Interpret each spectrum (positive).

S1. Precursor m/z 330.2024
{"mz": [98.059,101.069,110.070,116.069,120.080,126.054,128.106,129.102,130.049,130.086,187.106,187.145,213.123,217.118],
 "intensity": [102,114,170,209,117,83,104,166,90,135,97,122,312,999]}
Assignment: Main product ions: 217.118 C9H17N2O4+, 213.123 C10H17N2O3+. Likely formula C15H27N3O5 ([M+H]+, ion C15H28N3O5+). Observed at 111 s.

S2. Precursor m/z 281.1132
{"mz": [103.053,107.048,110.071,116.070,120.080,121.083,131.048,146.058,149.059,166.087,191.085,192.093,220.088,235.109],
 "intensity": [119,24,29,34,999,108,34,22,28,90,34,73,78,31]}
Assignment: Likely formula C13H16N2O5 ([M+H]+, ion C13H17N2O5+). Observed at 123 s.

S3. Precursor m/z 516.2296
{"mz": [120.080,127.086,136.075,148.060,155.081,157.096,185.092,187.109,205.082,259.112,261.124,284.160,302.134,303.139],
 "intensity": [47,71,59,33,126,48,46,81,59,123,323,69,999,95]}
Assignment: Unassigned. Observed at 125 s.

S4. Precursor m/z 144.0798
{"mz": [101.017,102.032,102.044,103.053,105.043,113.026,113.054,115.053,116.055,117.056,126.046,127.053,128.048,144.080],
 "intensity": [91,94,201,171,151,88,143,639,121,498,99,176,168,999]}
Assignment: Fragments: 128.048 C9H6N+, 127.053 C10H7+, 115.053 C9H7+, 103.053 C8H7+, 102.032 C7H4N+. The ion is C10H10N+. Observed at 176 s.

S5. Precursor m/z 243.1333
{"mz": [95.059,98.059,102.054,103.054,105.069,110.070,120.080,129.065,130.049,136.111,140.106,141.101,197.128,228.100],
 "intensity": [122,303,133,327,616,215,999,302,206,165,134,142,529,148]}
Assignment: Likely formula C11H18N2O4 ([M+H]+, ion C11H19N2O4+). Observed at 200 s.

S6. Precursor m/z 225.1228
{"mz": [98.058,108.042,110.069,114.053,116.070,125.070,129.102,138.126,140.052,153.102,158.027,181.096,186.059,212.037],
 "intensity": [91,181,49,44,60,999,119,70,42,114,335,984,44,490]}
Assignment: The ion is C11H17N2O3+. Observed at 205 s.

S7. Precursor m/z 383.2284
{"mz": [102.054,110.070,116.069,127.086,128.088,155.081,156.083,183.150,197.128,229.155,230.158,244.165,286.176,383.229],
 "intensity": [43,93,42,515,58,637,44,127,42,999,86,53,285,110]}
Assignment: Likely formula C18H30N4O5 ([M+H]+, ion C18H31N4O5+). Observed at 210 s.
Possible structures for C18H30N4O5 [M+H]+ (probability): CCC(C)C(NC(=O)C1CCCN1C(=O)CNC(=O)C1CCCN1)C(=O)O (in silico): 0.09; CC(C)CC(NC(=O)C1CCCN1C(=O)CNC(=O)C1CCCN1)C(=O)O (in silico): 0.05; none of these: 0.86

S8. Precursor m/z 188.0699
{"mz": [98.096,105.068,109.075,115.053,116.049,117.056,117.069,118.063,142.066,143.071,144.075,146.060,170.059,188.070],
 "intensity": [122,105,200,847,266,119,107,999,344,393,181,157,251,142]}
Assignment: Peaks explained: 142.066 C10H8N+, 118.063 C8H8N+, 116.049 C8H6N+, 115.053 C9H7+. The ion is C11H10NO2+. Observed at 268 s.

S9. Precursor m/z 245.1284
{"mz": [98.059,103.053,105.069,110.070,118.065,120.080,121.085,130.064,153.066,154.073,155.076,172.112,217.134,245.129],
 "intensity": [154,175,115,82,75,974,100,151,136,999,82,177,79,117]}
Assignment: The ion is C14H17N2O2+. Class: Carboxylic acids and derivatives. Observed at 284 s.

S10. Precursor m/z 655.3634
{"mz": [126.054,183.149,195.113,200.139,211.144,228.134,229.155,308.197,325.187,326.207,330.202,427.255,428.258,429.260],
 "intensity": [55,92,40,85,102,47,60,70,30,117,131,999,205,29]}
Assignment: Assigned ions: 211.144 C11H19N2O2+, 183.149 C10H19N2O+. Likely formula C30H50N6O10 ([M+H]+, ion C30H51N6O10+). Observed at 306 s.

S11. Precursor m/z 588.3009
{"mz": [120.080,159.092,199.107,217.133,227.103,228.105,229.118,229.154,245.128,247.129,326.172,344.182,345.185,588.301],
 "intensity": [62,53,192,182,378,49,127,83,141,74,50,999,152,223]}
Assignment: Fragment formulas: 245.128 C14H17N2O2+, 217.133 C13H17N2O+, 199.107 C9H15N2O3+. Likely formula C29H41N5O8 ([M+H]+, ion C29H42N5O8+). Observed at 312 s.
Possible structures for C29H41N5O8 [M+H]+ (probability): CC(C)C(NC(=O)C(CCC(=O)O)NC(=O)C1CCCN1C(=O)C(Cc1ccccc1)NC(=O)C1CCCN1)C(=O)O (in silico): 0.18; CC(C)C(NC(=O)C(CCC(=O)O)NC(=O)C1CCCN1C(=O)C1CCCN1C(=O)C(N)Cc1ccccc1)C(=O)O (in silico): 0.03; none of these: 0.79

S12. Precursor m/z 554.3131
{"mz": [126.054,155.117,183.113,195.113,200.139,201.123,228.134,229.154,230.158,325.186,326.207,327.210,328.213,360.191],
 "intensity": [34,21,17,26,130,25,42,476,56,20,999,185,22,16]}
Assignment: Likely formula C26H43N5O8 ([M+H]+, ion C26H44N5O8+). Class: Polypeptides. Observed at 315 s.
Possible structures for C26H43N5O8 [M+H]+ (probability): CCC(C)C(NC(=O)C1CCCN1C(=O)C1CCCN1C(=O)C(NC(=O)C(N)CC(=O)O)C(C)CC)C(=O)O (in silico): 0.08; CCC(C)C(NC(=O)C(N)CC(=O)O)C(=O)N1CCCC1C(=O)N1CCCC1C(=O)NC(CC(C)C)C(=O)O (in silico): 0.03; none of these: 0.89

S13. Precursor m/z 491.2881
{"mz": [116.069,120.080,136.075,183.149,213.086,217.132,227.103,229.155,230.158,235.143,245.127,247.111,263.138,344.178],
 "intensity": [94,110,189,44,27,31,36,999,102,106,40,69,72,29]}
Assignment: The ion is C25H39N4O6+. Observed at 321 s.

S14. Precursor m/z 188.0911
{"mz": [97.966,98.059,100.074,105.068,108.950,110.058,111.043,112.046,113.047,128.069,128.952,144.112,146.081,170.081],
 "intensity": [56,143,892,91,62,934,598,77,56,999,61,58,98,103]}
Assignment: Fragments: 170.081 C8H12NO3+, 128.069 C6H10NO2+, 111.043 C6H7O2+, 110.058 C6H8NO+, 100.074 C5H10NO+, 98.059 C5H8NO+. The ion is C8H14NO4+. Observed at 342 s.

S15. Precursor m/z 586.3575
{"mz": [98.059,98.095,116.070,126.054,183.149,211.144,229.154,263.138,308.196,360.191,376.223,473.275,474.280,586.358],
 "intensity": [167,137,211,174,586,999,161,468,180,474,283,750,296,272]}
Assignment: Peaks explained: 211.144 C11H19N2O2+, 183.149 C10H19N2O+. Likely formula C31H47N5O6 ([M+H]+, ion C31H48N5O6+). Class: Polypeptides. Observed at 369 s.

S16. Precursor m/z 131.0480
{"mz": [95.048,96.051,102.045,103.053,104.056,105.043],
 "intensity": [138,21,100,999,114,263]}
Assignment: The ion is C9H7O+. Observed at 372 s.

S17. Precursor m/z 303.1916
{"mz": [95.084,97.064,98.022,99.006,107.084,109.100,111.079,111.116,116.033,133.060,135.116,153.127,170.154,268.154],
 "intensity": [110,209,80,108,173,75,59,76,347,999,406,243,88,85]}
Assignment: Likely formula C14H26N2O5 ([M+H]+, ion C14H27N2O5+). Observed at 385 s.

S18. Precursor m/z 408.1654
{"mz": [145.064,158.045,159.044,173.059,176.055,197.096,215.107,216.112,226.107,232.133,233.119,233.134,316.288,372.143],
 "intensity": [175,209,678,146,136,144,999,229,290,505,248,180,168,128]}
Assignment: Likely formula C20H25NO8 ([M+H]+, ion C20H26NO8+). Observed at 395 s.
Possible structures for C20H25NO8 [M+H]+ (probability): CC(C)CC(NC(=O)C(O)C1OC(=O)CC1O)C1Cc2cccc(O)c2C(=O)O1 (in silico): 0.17; none of these: 0.83

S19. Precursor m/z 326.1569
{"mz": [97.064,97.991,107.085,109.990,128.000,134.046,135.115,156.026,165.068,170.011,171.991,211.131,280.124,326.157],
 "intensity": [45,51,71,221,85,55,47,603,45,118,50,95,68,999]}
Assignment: Likely formula C14H25NO6 ([M+Na]+, ion C14H25NNaO6+). Class: Carboxylic acids and derivatives. Another ion of the same compound would help confirm this. Observed at 407 s.

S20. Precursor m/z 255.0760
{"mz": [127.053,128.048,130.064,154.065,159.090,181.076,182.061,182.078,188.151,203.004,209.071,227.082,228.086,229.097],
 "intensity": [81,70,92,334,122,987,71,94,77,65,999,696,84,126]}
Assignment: Peaks explained: 227.082 C13H11N2O2+, 209.071 C13H9N2O+, 181.076 C12H9N2+. Likely formula C14H10N2O3 ([M+H]+, ion C14H11N2O3+). Observed at 415 s.
Possible structures for C14H10N2O3 [M+H]+ (probability): 9H-Pyrido(3,4-b)indole-3-carboxylic acid, 1-acetyl-, CC(=O)c1nc(C(=O)O)cc2c1[nH]c1ccccc12: 0.15; O=C(O)c1cc2c([nH]c3ccccc32)c(C=CO)n1 (in silico): 0.10; none of these: 0.75

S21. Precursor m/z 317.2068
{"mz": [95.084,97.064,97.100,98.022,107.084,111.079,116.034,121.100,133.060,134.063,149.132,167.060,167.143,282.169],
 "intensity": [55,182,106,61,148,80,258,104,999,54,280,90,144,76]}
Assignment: Formula only (level 4): ion C15H29N2O5+; adduct uncertain. Observed at 419 s.

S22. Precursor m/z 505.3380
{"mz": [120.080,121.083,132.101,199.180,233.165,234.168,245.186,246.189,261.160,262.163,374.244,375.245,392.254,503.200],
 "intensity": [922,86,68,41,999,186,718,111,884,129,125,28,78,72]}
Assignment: Fragment formulas: 233.165 C14H21N2O+, 199.180 C11H23N2O+, 132.101 C6H14NO2+. Likely formula C27H44N4O5 ([M+H]+, ion C27H45N4O5+). Observed at 431 s.

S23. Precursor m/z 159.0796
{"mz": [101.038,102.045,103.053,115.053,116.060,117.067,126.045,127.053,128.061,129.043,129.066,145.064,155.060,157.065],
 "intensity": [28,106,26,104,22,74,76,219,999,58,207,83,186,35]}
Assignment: Fragment formulas: 145.064 C10H9O+, 127.053 C10H7+, 115.053 C9H7+. Likely formula C11H10O ([M+H]+, ion C11H11O+). Observed at 445 s.
Possible structures for C11H10O [M+H]+ (probability): 2-methoxynaphthalene, COc1ccc2ccccc2c1: 0.34; none of these: 0.66

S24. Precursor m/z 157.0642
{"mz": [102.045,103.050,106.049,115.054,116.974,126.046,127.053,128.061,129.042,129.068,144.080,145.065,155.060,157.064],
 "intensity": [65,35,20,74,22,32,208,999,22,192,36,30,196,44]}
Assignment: The ion is C11H9O+. Observed at 446 s.

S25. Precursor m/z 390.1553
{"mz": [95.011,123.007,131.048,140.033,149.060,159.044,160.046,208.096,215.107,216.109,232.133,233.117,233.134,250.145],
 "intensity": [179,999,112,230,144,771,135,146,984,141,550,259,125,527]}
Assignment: Likely formula C20H23NO7 ([M+H]+, ion C20H24NO7+). Observed at 447 s.
Possible structures for C20H23NO7 [M+H]+ (probability): AI-77-F, CC(C)CC(NC(=O)C(O)C1C=CC(=O)O1)C1Cc2cccc(O)c2C(=O)O1: 0.24; CC(C)CC(NC(=O)C=C1C=CC(=O)O1)C(O)Cc1cccc(O)c1C(=O)O (in silico): 0.03; none of these: 0.73

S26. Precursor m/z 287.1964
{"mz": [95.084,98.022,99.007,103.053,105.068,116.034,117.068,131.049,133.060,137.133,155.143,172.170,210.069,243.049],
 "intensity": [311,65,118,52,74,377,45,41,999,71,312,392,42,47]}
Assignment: Level 3: C14H26N2O4 | [M+H]+ | Asn-C10:0 or isomer | CCCCCCCCCC(=O)NC(CC(N)=O)C(=O)O. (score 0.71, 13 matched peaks). Observed at 456 s.

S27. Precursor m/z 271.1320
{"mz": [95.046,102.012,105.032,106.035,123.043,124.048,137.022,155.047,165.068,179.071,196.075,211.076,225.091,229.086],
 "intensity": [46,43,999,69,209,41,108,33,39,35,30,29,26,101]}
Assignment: Assigned ions: 229.086 C14H13O3+, 137.022 C7H5O3+, 123.043 C7H7O2+, 105.032 C7H5O+. Best ion formula, uncertain: C17H19O3+. Observed at 462 s.

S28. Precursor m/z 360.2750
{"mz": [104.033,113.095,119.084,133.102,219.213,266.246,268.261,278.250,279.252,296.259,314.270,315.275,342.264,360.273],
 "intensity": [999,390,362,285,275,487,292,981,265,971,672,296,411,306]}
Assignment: Likely formula C19H37NO5 ([M+H]+, ion C19H38NO5+). Observed at 469 s.
Possible structures for C19H37NO5 [M+H]+ (probability): 2-amino-3-hydroxy-2-(hydroxymethyl)-12-oxooctadecanoic acid, CCCCCCC(=O)CCCCCCCCC(O)C(N)(CO)C(=O)O: 0.43; CCCCCCCCCCCC=CCC(O)C(O)C(N)(CO)C(=O)O (in silico): 0.03; none of these: 0.54

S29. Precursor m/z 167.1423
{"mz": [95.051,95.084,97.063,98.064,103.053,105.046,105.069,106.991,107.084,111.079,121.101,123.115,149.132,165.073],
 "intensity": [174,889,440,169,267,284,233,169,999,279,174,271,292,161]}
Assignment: The ion is C11H19O+. Observed at 499 s.
Possible structures for C11H18O [M+H]+ (probability): Nopol, CC1(C)C2CC=C(CCO)C1C2: 0.10; 2,6,6-Trimethyl-1-cyclohexene-1-acetaldehyde, CC1=C(CC=O)C(C)(C)CCC1: 0.07; 2,6-dimethyl-8-methylidene-3-oxabicyclo[3.3.1]nonane, C=C1CC(C)C2COC(C)C1C2: 0.06; 2,3-dimethyl-2-prop-2-enylcyclohexan-1-one, C=CCC1(C)C(=O)CCCC1C: 0.03; none of these: 0.74

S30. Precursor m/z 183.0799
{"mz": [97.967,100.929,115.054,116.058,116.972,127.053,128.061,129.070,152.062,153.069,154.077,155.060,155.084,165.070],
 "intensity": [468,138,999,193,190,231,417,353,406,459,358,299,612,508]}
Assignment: Fragment formulas: 165.070 C13H9+, 155.084 C12H11+, 153.069 C12H9+, 129.070 C10H9+, 127.053 C10H7+, 115.054 C9H7+. The ion is C13H11O+. Observed at 507 s.

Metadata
Organism: Photorhabdus or Xenorhabdus
Instrument: impact
Study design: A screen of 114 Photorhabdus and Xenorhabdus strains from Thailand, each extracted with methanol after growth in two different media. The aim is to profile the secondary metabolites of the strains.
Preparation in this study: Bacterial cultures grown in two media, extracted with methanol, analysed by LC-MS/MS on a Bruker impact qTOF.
Run details: method: Bruker impact qTOF LC-MS/MS; material: bacterial culture extract; extract: methanol
Data set: PhotoXeno Thai screen
Tags: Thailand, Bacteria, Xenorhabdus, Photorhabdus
